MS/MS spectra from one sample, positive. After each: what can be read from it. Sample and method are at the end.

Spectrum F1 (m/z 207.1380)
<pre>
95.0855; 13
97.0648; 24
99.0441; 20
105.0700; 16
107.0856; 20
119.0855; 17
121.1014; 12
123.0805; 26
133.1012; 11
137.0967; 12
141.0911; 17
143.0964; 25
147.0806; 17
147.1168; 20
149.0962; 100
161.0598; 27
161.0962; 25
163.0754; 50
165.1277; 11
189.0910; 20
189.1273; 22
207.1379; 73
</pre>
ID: Ion formula C13H19O2+; adduct and structure open. tR 2.6 min.
Assigned peaks: 207.1379 C13H19O2+ (precursor); 189.1273 C13H17O+ (H2O lost); 165.1277 C11H17O+ (C2H2O lost); 163.0754 C10H11O2+ (C3H8 lost); 161.0962 C11H13O+ (C2H6O lost); 149.0962 C10H13O+ (C3H6O lost); 147.1168 C11H15+ (C2H4O2 lost); 147.0806 C10H11O+ (C3H8O lost); 141.0911 C8H13O2+ (C5H6 lost); 137.0967 C9H13O+ (C4H6O lost); 133.1012 C10H13+ (C3H6O2 lost); 123.0805 C8H11O+ (C5H8O lost); 121.1014 C9H13+ (C4H6O2 lost); 119.0855 C9H11+ (C4H8O2 lost); 107.0856 C8H11+ (C5H8O2 lost); 105.0700 C8H9+ (C5H10O2 lost); 99.0441 C5H7O2+ (C8H12 lost); 97.0648 C6H9O+ (C7H10O lost); 95.0855 C7H11+ (C6H8O2 lost)

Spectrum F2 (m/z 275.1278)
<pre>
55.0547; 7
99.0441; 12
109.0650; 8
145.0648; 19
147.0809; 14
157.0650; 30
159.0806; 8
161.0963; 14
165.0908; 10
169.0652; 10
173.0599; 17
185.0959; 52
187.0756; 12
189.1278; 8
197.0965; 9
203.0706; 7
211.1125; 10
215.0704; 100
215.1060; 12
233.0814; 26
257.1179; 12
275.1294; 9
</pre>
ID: Ion formula C16H19O4+; adduct and structure open. tR 2.5 min.
Assigned peaks: 275.1294 C16H19O4+ (precursor); 257.1179 C16H17O3+ (H2O lost); 233.0814 C13H13O4+ (C3H6 lost); 215.1060 C14H15O2+ (C2H4O2 lost); 215.0704 C13H11O3+ (C3H8O lost); 211.1125 C15H15O+ (CH2O2 + H2O lost); 203.0706 C12H11O3+ (C4H8O lost); 197.0965 C14H13O+ (C2H6O3 lost); 189.1278 C13H17O+ (C3H2O3 lost); 187.0756 C12H11O2+ (C4H8O2 lost); 185.0959 C13H13O+ (C3H6O3 lost); 173.0599 C11H9O2+ (C5H10O2 lost); 169.0652 C12H9O+ (C4H10O3 lost); 165.0908 C10H13O2+ (C6H6O2 lost); 161.0963 C11H13O+ (C5H6O3 lost); 159.0806 C11H11O+ (C5H8O3 lost); 157.0650 C11H9O+ (C5H10O3 lost); 147.0809 C10H11O+ (C6H8O3 lost); 145.0648 C10H9O+ (C6H10O3 lost); 109.0650 C7H9O+ (C9H10O3 lost); 99.0441 C5H7O2+ (C11H12O2 lost); 55.0547 C4H7+

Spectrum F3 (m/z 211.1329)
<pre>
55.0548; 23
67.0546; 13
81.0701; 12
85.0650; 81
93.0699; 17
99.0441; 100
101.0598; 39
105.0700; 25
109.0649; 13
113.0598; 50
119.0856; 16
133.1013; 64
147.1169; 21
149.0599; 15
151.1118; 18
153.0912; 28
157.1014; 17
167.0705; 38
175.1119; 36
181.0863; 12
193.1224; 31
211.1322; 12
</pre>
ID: Ion formula C12H19O3+; adduct and structure open. tR 2.5 min.
Assigned peaks: 211.1322 C12H19O3+ (precursor); 193.1224 C12H17O2+ (H2O lost); 181.0863 C10H13O3+ (C2H6 lost); 175.1119 C12H15O+ (2 H2O lost); 167.0705 C9H11O3+ (C3H8 lost); 157.1014 C12H13+ (3 H2O lost); 153.0912 C9H13O2+ (C3H6O lost); 151.1118 C10H15O+ (C2H4O2 lost); 149.0599 C9H9O2+ (C3H10O lost); 147.1169 C11H15+ (CH2O2 + H2O lost); 133.1013 C10H13+ (C2H6O3 lost); 119.0856 C9H11+ (C3H8O3 lost); 113.0598 C6H9O2+ (C6H10O lost); 109.0649 C7H9O+ (C5H10O2 lost); 105.0700 C8H9+ (C4H10O3 lost); 101.0598 C5H9O2+ (C7H10O lost); 99.0441 C5H7O2+ (C7H12O lost); 93.0699 C7H9+ (C5H10O3 lost); 85.0650 C5H9O+ (C7H10O2 lost); 81.0701 C6H9+ (C6H10O3 lost); 67.0546 C5H7+ (C7H12O3 lost); 55.0548 C4H7+ (C8H12O3 lost)

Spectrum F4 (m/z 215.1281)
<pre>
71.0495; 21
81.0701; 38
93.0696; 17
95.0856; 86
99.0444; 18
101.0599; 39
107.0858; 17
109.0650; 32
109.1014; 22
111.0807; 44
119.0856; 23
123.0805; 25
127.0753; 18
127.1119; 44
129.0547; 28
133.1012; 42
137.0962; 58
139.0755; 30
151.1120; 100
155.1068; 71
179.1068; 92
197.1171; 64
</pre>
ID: Ion formula C11H19O4+; adduct and structure open. tR 2.4 min.
Assigned peaks: 197.1171 C11H17O3+ (H2O lost); 179.1068 C11H15O2+ (2 H2O lost); 155.1068 C9H15O2+ (C2H4O2 lost); 151.1120 C10H15O+ (CH2O2 + H2O lost); 139.0755 C8H11O2+ (C3H8O2 lost); 137.0962 C9H13O+ (C2H6O3 lost); 133.1012 C10H13+ (CH6O4 lost); 129.0547 C6H9O3+ (C5H10O lost); 127.1119 C8H15O+ (C3H4O3 lost); 127.0753 C7H11O2+ (C4H8O2 lost); 123.0805 C8H11O+ (C3H8O3 lost); 119.0856 C9H11+ (C2H8O4 lost); 111.0807 C7H11O+ (C4H8O3 lost); 109.1014 C8H13+ (C3H6O4 lost); 109.0650 C7H9O+ (C4H10O3 lost); 107.0858 C8H11+ (C3H8O4 lost); 101.0599 C5H9O2+ (C6H10O2 lost); 99.0444 C5H7O2+ (C6H12O2 lost); 95.0856 C7H11+ (C4H8O4 lost); 93.0696 C7H9+ (C4H10O4 lost); 81.0701 C6H9+ (C5H10O4 lost); 71.0495 C4H7O+ (C7H12O3 lost)

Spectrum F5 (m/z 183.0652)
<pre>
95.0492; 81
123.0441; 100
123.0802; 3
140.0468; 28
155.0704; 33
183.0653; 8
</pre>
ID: C9H10O4, seen as [M+H]+. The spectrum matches Syringaldehyde, COc1cc(C=O)cc(OC)c1O (MSI level 2). tR 2.5 min.
Assigned peaks: 183.0653 C9H11O4+ (precursor); 155.0704 C8H11O3+ (CO lost); 140.0468 C7H8O3+•; 123.0441 C7H7O2+ (C2H4O2 lost); 95.0492 C6H7O+ (C3H4O3 lost)

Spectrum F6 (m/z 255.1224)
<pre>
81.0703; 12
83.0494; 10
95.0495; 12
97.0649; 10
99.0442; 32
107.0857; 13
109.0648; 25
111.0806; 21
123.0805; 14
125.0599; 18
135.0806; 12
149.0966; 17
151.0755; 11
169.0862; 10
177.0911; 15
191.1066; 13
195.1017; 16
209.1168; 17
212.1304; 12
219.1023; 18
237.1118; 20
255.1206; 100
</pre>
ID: Unassigned. tR 2.4 min.

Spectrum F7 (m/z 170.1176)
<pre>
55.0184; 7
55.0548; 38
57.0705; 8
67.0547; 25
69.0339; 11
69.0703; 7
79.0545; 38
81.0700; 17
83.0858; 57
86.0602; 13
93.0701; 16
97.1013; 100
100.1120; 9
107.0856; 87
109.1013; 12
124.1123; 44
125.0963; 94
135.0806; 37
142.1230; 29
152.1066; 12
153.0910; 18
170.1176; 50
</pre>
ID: Ion formula C9H16NO2+; adduct and structure open. tR 2.4 min.
Chance of each structure for C9H17NO3 [M+H-H2O]+: 9-amino-9-oxononanoic acid, NC(=O)CCCCCCCC(=O)O: 0.10; none of these: 0.90
Assigned peaks: 170.1176 C9H16NO2+ (precursor); 153.0910 C9H13O2+ (NH3 lost); 152.1066 C9H14NO+ (H2O lost); 142.1230 C8H16NO+ (CO lost); 135.0806 C9H11O+ (H2O + NH3 lost); 125.0963 C8H13O+ (CH3NO lost); 124.1123 C8H14N+ (CH2O2 lost); 109.1013 C8H13+ (CH3NO2 lost); 107.0856 C8H11+ (CH5NO2 lost); 100.1120 C6H14N+ (C3H2O2 lost); 97.1013 C7H13+ (C2H3NO2 lost); 93.0701 C7H9+ (C2H7NO2 lost); 86.0602 C4H8NO+ (C5H8O lost); 83.0858 C6H11+ (C3H5NO2 lost); 81.0700 C6H9+ (C3H7NO2 lost); 79.0545 C6H7+ (C3H9NO2 lost); 69.0703 C5H9+ (C4H7NO2 lost); 69.0339 C4H5O+ (C5H11NO lost); 67.0547 C5H7+ (C4H9NO2 lost); 57.0705 C4H9+ (C5H7NO2 lost); 55.0548 C4H7+ (C5H9NO2 lost); 55.0184 C3H3O+ (C6H13NO lost)

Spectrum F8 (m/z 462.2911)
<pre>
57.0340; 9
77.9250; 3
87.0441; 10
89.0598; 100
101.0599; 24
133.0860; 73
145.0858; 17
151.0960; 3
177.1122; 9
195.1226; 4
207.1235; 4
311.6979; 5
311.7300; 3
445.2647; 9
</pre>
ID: Likely formula C19H40O11 ([M+NH4]+, ion C19H44NO11+). Class: Glycerolipids. tR 2.3 min.
Chance of each structure for C19H40O11 [M+NH4]+: OCCOCCOCCOCCOCC(O)COCCOCCOCCOCCO (in silico): 0.06; OCCOCCOCCOCCOCCOCC(O)COCCOCCOCCO (in silico): 0.05; none of these: 0.89
Assigned peaks: 445.2647 C19H41O11+ (NH3 lost); 195.1226 C8H19O5+; 177.1122 C8H17O4+; 145.0858 C7H13O3+; 133.0860 C6H13O3+; 101.0599 C5H9O2+; 89.0598 C4H9O2+; 87.0441 C4H7O2+; 57.0340 C3H5O+

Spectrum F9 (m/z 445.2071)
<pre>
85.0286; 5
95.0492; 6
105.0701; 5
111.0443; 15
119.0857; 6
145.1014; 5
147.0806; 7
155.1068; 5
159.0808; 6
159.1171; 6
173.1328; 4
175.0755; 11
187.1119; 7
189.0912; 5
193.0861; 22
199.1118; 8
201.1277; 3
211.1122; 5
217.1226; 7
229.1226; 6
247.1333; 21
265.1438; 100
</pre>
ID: Level 2: C21H32O10 | [M+H]+ | CC(C=CC1(O)C2(C)COC1(C)CC(OC1OC(CO)C(O)C(O)C1O)C2)=CC(=O)O A positional isomer or stereoisomer could give the same spectrum. tR 2.4 min.
Assigned peaks: 265.1438 C15H21O4+ (C6H12O6 lost); 247.1333 C15H19O3+ (C6H14O7 lost); 229.1226 C15H17O2+; 217.1226 C14H17O2+; 211.1122 C15H15O+; 201.1277 C14H17O+; 199.1118 C14H15O+; 193.0861 C11H13O3+; 189.0912 C12H13O2+; 187.1119 C13H15O+; 175.0755 C11H11O2+; 173.1328 C13H17+; 159.1171 C12H15+; 159.0808 C11H11O+; 147.0806 C10H11O+; 145.1014 C11H13+; 119.0857 C9H11+; 111.0443 C6H7O2+; 105.0701 C8H9+; 95.0492 C6H7O+; 85.0286 C4H5O2+

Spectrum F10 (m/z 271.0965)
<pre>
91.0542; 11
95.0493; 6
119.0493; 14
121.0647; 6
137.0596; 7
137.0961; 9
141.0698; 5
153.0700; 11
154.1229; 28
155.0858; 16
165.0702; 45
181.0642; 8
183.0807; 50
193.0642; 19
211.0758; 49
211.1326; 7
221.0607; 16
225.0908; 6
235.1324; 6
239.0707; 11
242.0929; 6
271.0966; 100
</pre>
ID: Likely formula C16H14O4 ([M+H]+, ion C16H15O4+). tR 2.4 min.
Chance of each structure for C16H14O4 [M+H]+: COc1cc(C=Cc2ccc(O)c(C=O)c2)ccc1O: 0.12; COc1cc(C=Cc2ccc(O)cc2)cc(C=O)c1O (in silico): 0.05; none of these: 0.83
Assigned peaks: 271.0966 C16H15O4+ (precursor); 239.0707 C15H11O3+ (CH4O lost); 225.0908 C15H13O2+ (CH2O2 lost); 221.0607 C15H9O2+ (CH6O2 lost); 211.0758 C14H11O2+ (C2H4O2 lost); 193.0642 C14H9O+ (C2H6O3 lost); 183.0807 C13H11O+ (C3H4O3 lost); 181.0642 C13H9O+ (C3H6O3 lost); 165.0702 C13H9+ (C3H6O4 lost); 155.0858 C12H11+ (C4H4O4 lost); 153.0700 C12H9+ (C4H6O4 lost); 141.0698 C11H9+ (C5H6O4 lost); 137.0596 C8H9O2+ (C8H6O2 lost); 121.0647 C8H9O+ (C8H6O3 lost); 119.0493 C8H7O+ (C8H8O3 lost); 95.0493 C6H7O+ (C10H8O3 lost); 91.0542 C7H7+ (C9H8O4 lost)

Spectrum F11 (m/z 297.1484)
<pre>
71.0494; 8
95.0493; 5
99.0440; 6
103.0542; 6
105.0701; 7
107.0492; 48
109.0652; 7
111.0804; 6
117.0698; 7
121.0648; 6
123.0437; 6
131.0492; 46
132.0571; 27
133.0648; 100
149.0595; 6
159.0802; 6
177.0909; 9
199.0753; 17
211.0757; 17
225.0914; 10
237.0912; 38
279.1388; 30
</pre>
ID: Ion formula C19H21O3+; adduct and structure open. tR 2.5 min.
Assigned peaks: 279.1388 C19H19O2+ (H2O lost); 237.0912 C16H13O2+ (C3H8O lost); 225.0914 C15H13O2+ (C4H8O lost); 211.0757 C14H11O2+ (C5H10O lost); 199.0753 C13H11O2+ (C6H10O lost); 177.0909 C11H13O2+ (C8H8O lost); 159.0802 C11H11O+ (C8H10O2 lost); 149.0595 C9H9O2+ (C10H12O lost); 133.0648 C9H9O+ (C10H12O2 lost); 132.0571 C9H8O+•; 131.0492 C9H7O+ (C10H14O2 lost); 123.0437 C7H7O2+ (C12H14O lost); 121.0648 C8H9O+ (C11H12O2 lost); 117.0698 C9H9+ (C10H12O3 lost); 111.0804 C7H11O+ (C12H10O2 lost); 109.0652 C7H9O+ (C12H12O2 lost); 107.0492 C7H7O+ (C12H14O2 lost); 105.0701 C8H9+ (C11H12O3 lost); 103.0542 C8H7+ (C11H14O3 lost); 99.0440 C5H7O2+ (C14H14O lost); 95.0493 C6H7O+; 71.0494 C4H7O+

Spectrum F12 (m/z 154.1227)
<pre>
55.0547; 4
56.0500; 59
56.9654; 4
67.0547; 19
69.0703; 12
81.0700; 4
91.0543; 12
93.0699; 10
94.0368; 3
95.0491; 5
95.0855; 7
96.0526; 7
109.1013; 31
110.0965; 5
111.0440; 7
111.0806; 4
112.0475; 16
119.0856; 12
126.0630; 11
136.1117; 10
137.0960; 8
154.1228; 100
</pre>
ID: Ion formula C9H16NO+; adduct and structure open. tR 2.5 min.
Chance of each structure for C9H17NO2 [M+H-H2O]+: gabapentin, NCC1(CC(=O)O)CCCCC1: 0.10; 9-iminononanoic acid, N=CCCCCCCCC(=O)O: 0.04; none of these: 0.86
Assigned peaks: 154.1228 C9H16NO+ (precursor); 137.0960 C9H13O+ (NH3 lost); 136.1117 C9H14N+ (H2O lost); 119.0856 C9H11+ (H2O + NH3 lost); 111.0806 C7H11O+ (C2H5N lost); 110.0965 C7H12N+ (C2H4O lost); 109.1013 C8H13+ (CH3NO lost); 95.0855 C7H11+ (C2H5NO lost); 95.0491 C6H7O+ (C3H9N lost); 93.0699 C7H9+ (C2H7NO lost); 91.0543 C7H7+ (C2H9NO lost); 81.0700 C6H9+ (C3H7NO lost); 69.0703 C5H9+ (C4H7NO lost); 67.0547 C5H7+ (C4H9NO lost); 56.0500 C3H6N+ (C6H10O lost); 55.0547 C4H7+ (C5H9NO lost)

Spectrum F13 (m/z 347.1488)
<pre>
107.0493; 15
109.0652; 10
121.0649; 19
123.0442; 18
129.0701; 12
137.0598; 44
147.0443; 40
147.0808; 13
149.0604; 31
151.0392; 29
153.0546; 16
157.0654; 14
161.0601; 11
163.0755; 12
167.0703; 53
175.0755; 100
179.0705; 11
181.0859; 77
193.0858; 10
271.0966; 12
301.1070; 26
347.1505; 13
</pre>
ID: Likely formula C19H22O6 ([M+H]+, ion C19H23O6+). tR 2.5 min.
Assigned peaks: 347.1505 C19H23O6+ (precursor); 301.1070 C17H17O5+ (C2H6O lost); 271.0966 C16H15O4+ (C3H8O2 lost); 193.0858 C11H13O3+ (C8H10O3 lost); 181.0859 C10H13O3+ (C9H10O3 lost); 179.0705 C10H11O3+ (C9H12O3 lost); 175.0755 C11H11O2+ (C8H12O4 lost); 167.0703 C9H11O3+ (C10H12O3 lost); 163.0755 C10H11O2+ (C9H12O4 lost); 161.0601 C10H9O2+ (C9H14O4 lost); 157.0654 C11H9O+ (C8H14O5 lost); 153.0546 C8H9O3+ (C11H14O3 lost); 151.0392 C8H7O3+ (C11H16O3 lost); 149.0604 C9H9O2+ (C10H14O4 lost); 147.0808 C10H11O+; 147.0443 C9H7O2+; 137.0598 C8H9O2+; 129.0701 C10H9+; 123.0442 C7H7O2+; 121.0649 C8H9O+; 109.0652 C7H9O+; 107.0493 C7H7O+

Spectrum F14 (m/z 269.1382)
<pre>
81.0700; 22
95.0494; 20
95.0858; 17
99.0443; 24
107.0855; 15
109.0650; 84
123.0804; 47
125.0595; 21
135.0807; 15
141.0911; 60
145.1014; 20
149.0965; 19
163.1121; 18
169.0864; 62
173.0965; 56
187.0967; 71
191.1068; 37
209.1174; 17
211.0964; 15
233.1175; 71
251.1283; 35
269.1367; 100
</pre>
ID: Unknown. tR 2.4 min.

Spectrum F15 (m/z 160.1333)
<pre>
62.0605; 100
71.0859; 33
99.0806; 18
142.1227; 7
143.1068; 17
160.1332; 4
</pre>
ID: Ion formula C8H18NO2+; adduct and structure open. tR 2.3 min.
Assigned peaks: 160.1332 C8H18NO2+ (precursor); 143.1068 C8H15O2+ (NH3 lost); 142.1227 C8H16NO+ (H2O lost); 99.0806 C6H11O+ (C2H7NO lost); 71.0859 C5H11+ (C3H7NO2 lost); 62.0605 C2H8NO+ (C6H10O lost)

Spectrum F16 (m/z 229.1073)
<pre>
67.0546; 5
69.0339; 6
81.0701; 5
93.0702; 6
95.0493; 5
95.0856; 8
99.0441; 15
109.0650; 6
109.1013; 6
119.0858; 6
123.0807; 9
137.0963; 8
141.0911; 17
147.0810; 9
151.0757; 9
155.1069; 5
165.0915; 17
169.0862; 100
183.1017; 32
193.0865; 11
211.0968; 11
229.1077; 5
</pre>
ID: Likely formula C11H16O5 ([M+H]+, ion C11H17O5+). tR 2.5 min.
Assigned peaks: 229.1077 C11H17O5+ (precursor); 211.0968 C11H15O4+ (H2O lost); 193.0865 C11H13O3+ (2 H2O lost); 183.1017 C10H15O3+ (CH2O2 lost); 169.0862 C9H13O3+ (C2H4O2 lost); 165.0915 C10H13O2+ (CH2O2 + H2O lost); 155.1069 C9H15O2+ (C2H2O3 lost); 151.0757 C9H11O2+ (C2H6O3 lost); 147.0810 C10H11O+ (CH6O4 lost); 141.0911 C8H13O2+ (C3H4O3 lost); 137.0963 C9H13O+ (C2H4O4 lost); 123.0807 C8H11O+ (C3H6O4 lost); 119.0858 C9H11+ (C2H6O5 lost); 109.1013 C8H13+ (C3H4O5 lost); 109.0650 C7H9O+ (C4H8O4 lost); 99.0441 C5H7O2+ (C6H10O3 lost); 95.0856 C7H11+ (C4H6O5 lost); 95.0493 C6H7O+ (C5H10O4 lost); 93.0702 C7H9+ (C4H8O5 lost); 81.0701 C6H9+ (C5H8O5 lost); 69.0339 C4H5O+ (C7H12O4 lost); 67.0546 C5H7+ (C6H10O5 lost)

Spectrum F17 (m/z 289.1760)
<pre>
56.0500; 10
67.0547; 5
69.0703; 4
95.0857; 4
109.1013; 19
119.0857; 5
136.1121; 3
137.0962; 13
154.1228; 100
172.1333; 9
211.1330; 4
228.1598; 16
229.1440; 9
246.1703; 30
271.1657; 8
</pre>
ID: Likely formula C13H24N2O5 ([M+H]+, ion C13H25N2O5+). tR 2.5 min.
Assigned peaks: 271.1657 C13H23N2O4+ (H2O lost); 246.1703 C12H24NO4+ (HNCO lost); 229.1440 C12H21O4+ (CH4N2O lost); 228.1598 C12H22NO3+ (CH3NO2 lost); 211.1330 C12H19O3+ (CH6N2O2 lost); 172.1333 C9H18NO2+ (C4H7NO3 lost); 154.1228 C9H16NO+ (C4H9NO4 lost); 137.0962 C9H13O+ (C4H12N2O4 lost); 119.0857 C9H11+ (C4H14N2O5 lost); 109.1013 C8H13+ (C5H12N2O5 lost); 69.0703 C5H9+; 67.0547 C5H7+; 56.0500 C3H6N+

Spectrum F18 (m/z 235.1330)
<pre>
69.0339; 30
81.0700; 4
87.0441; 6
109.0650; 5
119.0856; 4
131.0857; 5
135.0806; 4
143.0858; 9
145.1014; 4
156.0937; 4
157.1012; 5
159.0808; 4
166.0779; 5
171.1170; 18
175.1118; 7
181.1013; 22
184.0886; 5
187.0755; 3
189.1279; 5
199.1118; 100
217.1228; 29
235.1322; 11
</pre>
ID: Likely formula C14H18O3 ([M+H]+, ion C14H19O3+). tR 2.4 min.
Assigned peaks: 235.1322 C14H19O3+ (precursor); 217.1228 C14H17O2+ (H2O lost); 199.1118 C14H15O+ (2 H2O lost); 189.1279 C13H17O+ (CH2O2 lost); 181.1013 C14H13+ (3 H2O lost); 175.1118 C12H15O+ (C2H4O2 lost); 171.1170 C13H15+ (CH2O2 + H2O lost); 159.0808 C11H11O+ (C3H8O2 lost); 157.1012 C12H13+ (C2H6O3 lost); 145.1014 C11H13+ (C3H6O3 lost); 143.0858 C11H11+ (C3H8O3 lost); 131.0857 C10H11+ (C4H8O3 lost); 109.0650 C7H9O+ (C7H10O2 lost); 87.0441 C4H7O2+ (C10H12O lost); 69.0339 C4H5O+ (C10H14O2 lost)

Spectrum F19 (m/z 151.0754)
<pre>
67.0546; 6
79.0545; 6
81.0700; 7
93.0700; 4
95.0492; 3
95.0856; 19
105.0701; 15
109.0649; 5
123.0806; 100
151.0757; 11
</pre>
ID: Ion formula C9H11O2+; adduct and structure open. tR 2.3 min.
Assigned peaks: 151.0757 C9H11O2+ (precursor); 123.0806 C8H11O+ (CO lost); 109.0649 C7H9O+ (C2H2O lost); 105.0701 C8H9+ (CH2O2 lost); 95.0856 C7H11+ (C2O2 lost); 93.0700 C7H9+ (C2H2O2 lost); 81.0700 C6H9+ (C3H2O2 lost); 79.0545 C6H7+ (C3H4O2 lost); 67.0546 C5H7+ (C4H4O2 lost)

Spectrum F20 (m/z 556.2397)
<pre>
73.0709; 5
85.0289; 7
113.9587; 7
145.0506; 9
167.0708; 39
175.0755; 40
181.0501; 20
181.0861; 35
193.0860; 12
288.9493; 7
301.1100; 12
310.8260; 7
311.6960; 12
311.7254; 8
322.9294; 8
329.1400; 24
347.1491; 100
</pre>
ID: Likely formula C26H34O12 ([M+NH4]+, ion C26H38NO12+). Class: 2-arylbenzofuran flavonoids. tR 2.4 min.
Assigned peaks: 347.1491 C19H23O6+; 301.1100 C20H15NO2+•; 193.0860 C11H13O3+; 181.0861 C10H13O3+; 181.0501 C9H9O4+; 175.0755 C11H11O2+; 167.0708 C9H11O3+; 145.0506 C6H9O4+; 85.0289 C4H5O2+

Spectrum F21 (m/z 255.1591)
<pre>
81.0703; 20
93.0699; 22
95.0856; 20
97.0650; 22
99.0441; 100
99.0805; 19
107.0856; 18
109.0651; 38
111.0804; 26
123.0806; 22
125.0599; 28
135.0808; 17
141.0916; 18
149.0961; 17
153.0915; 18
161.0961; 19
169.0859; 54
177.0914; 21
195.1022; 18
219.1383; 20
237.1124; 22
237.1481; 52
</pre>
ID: Ion formula C14H23O4+; adduct and structure open. tR 2.4 min.
Assigned peaks: 237.1481 C14H21O3+ (H2O lost); 219.1383 C14H19O2+ (2 H2O lost); 195.1022 C11H15O3+ (C3H8O lost); 177.0914 C11H13O2+ (C3H10O2 lost); 169.0859 C9H13O3+ (C5H10O lost); 161.0961 C11H13O+ (C3H10O3 lost); 153.0915 C9H13O2+ (C5H10O2 lost); 149.0961 C10H13O+ (C4H10O3 lost); 141.0916 C8H13O2+ (C6H10O2 lost); 135.0808 C9H11O+ (C5H12O3 lost); 125.0599 C7H9O2+ (C7H14O2 lost); 123.0806 C8H11O+ (C6H12O3 lost); 111.0804 C7H11O+ (C7H12O3 lost); 109.0651 C7H9O+ (C7H14O3 lost); 107.0856 C8H11+ (C6H12O4 lost); 99.0805 C6H11O+ (C8H12O3 lost); 99.0441 C5H7O2+ (C9H16O2 lost); 97.0650 C6H9O+ (C8H14O3 lost); 95.0856 C7H11+ (C7H12O4 lost); 93.0699 C7H9+ (C7H14O4 lost); 81.0703 C6H9+ (C8H14O4 lost)

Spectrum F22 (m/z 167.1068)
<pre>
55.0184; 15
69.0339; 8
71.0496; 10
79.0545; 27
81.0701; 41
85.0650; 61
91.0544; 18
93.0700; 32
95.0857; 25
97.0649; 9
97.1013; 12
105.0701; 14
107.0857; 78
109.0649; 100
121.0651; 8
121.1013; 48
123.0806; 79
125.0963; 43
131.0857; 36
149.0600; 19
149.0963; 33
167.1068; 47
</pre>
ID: Ion formula C10H15O2+; adduct and structure open. tR 2.4 min.
Assigned peaks: 167.1068 C10H15O2+ (precursor); 149.0963 C10H13O+ (H2O lost); 131.0857 C10H11+ (2 H2O lost); 125.0963 C8H13O+ (C2H2O lost); 123.0806 C8H11O+ (C2H4O lost); 121.1013 C9H13+ (CH2O2 lost); 121.0651 C8H9O+ (C2H6O lost); 109.0649 C7H9O+ (C3H6O lost); 107.0857 C8H11+ (C2H4O2 lost); 105.0701 C8H9+ (C2H6O2 lost); 97.1013 C7H13+ (C3H2O2 lost); 97.0649 C6H9O+ (C4H6O lost); 95.0857 C7H11+ (C3H4O2 lost); 93.0700 C7H9+ (C3H6O2 lost); 91.0544 C7H7+ (C3H8O2 lost); 85.0650 C5H9O+ (C5H6O lost); 81.0701 C6H9+ (C4H6O2 lost); 79.0545 C6H7+ (C4H8O2 lost); 71.0496 C4H7O+ (C6H8O lost); 69.0339 C4H5O+ (C6H10O lost); 55.0184 C3H3O+ (C7H12O lost)

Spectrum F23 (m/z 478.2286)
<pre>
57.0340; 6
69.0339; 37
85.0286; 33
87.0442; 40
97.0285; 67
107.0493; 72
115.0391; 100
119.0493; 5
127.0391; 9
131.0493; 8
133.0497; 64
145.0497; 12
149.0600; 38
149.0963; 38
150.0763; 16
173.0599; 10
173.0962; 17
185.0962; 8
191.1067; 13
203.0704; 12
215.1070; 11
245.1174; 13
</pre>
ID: C21H32O11, [M+NH4]+, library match (level 2). SMILES CC(CCc1ccc(O)cc1)OC1OC(COC2OCC(O)(CO)C2O)C(O)C(O)C1O No standard was run, so an isomer is possible. tR 2.5 min.
Assigned peaks: 245.1174 C15H17O3+; 215.1070 C14H15O2+; 203.0704 C12H11O3+; 191.1067 C12H15O2+; 185.0962 C13H13O+; 173.0962 C12H13O+; 173.0599 C11H9O2+; 150.0763 C5H12NO4+; 149.0963 C10H13O+; 149.0600 C9H9O2+; 145.0497 C6H9O4+; 133.0497 C5H9O4+; 131.0493 C9H7O+; 127.0391 C6H7O3+; 119.0493 C8H7O+; 115.0391 C5H7O3+; 107.0493 C7H7O+; 97.0285 C5H5O2+; 87.0442 C4H7O2+; 85.0286 C4H5O2+; 69.0339 C4H5O+; 57.0340 C3H5O+

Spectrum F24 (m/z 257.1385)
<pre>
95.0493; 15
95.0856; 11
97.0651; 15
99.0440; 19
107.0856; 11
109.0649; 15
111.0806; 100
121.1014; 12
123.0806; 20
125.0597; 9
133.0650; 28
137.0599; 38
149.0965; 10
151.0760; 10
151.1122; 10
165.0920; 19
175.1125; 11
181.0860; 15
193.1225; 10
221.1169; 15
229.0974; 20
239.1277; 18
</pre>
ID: Ion formula C13H21O5+; adduct and structure open. tR 2.4 min.
Assigned peaks: 239.1277 C13H19O4+ (H2O lost); 221.1169 C13H17O3+ (2 H2O lost); 193.1225 C12H17O2+ (CH2O2 + H2O lost); 181.0860 C10H13O3+ (C3H8O2 lost); 175.1125 C12H15O+ (CH6O4 lost); 165.0920 C10H13O2+ (C3H8O3 lost); 151.1122 C10H15O+ (C3H6O4 lost); 151.0760 C9H11O2+ (C4H10O3 lost); 149.0965 C10H13O+ (C3H8O4 lost); 137.0599 C8H9O2+ (C5H12O3 lost); 133.0650 C9H9O+ (C4H12O4 lost); 125.0597 C7H9O2+ (C6H12O3 lost); 123.0806 C8H11O+ (C5H10O4 lost); 121.1014 C9H13+ (C4H8O5 lost); 111.0806 C7H11O+ (C6H10O4 lost); 109.0649 C7H9O+ (C6H12O4 lost); 107.0856 C8H11+ (C5H10O5 lost); 99.0440 C5H7O2+ (C8H14O3 lost); 97.0651 C6H9O+ (C7H12O4 lost); 95.0856 C7H11+ (C6H10O5 lost); 95.0493 C6H7O+ (C7H14O4 lost)

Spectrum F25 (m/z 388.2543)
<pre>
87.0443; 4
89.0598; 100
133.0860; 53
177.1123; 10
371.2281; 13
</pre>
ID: Best structure, with high confidence: Octaethylene glycol, OCCOCCOCCOCCOCCOCCOCCOCCO (C16H34O9, [M+NH4]+). tR 2.3 min.
Chance of each structure for C16H34O9 [M+NH4]+: Octaethylene glycol, OCCOCCOCCOCCOCCOCCOCCOCCO: 0.90; none of these: 0.10
Assigned peaks: 371.2281 C16H35O9+ (NH3 lost); 177.1123 C8H17O4+ from *CCOCCOCCOCCO; 133.0860 C6H13O3+ from *CCOCCOCCO; 89.0598 C4H9O2+ from *CCOCCO

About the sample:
Organism or sample type: Homo sapiens
Mass spectrometer: Q Exactive
Sample: material: skin swab
Title: Pharm vs Control Skin study
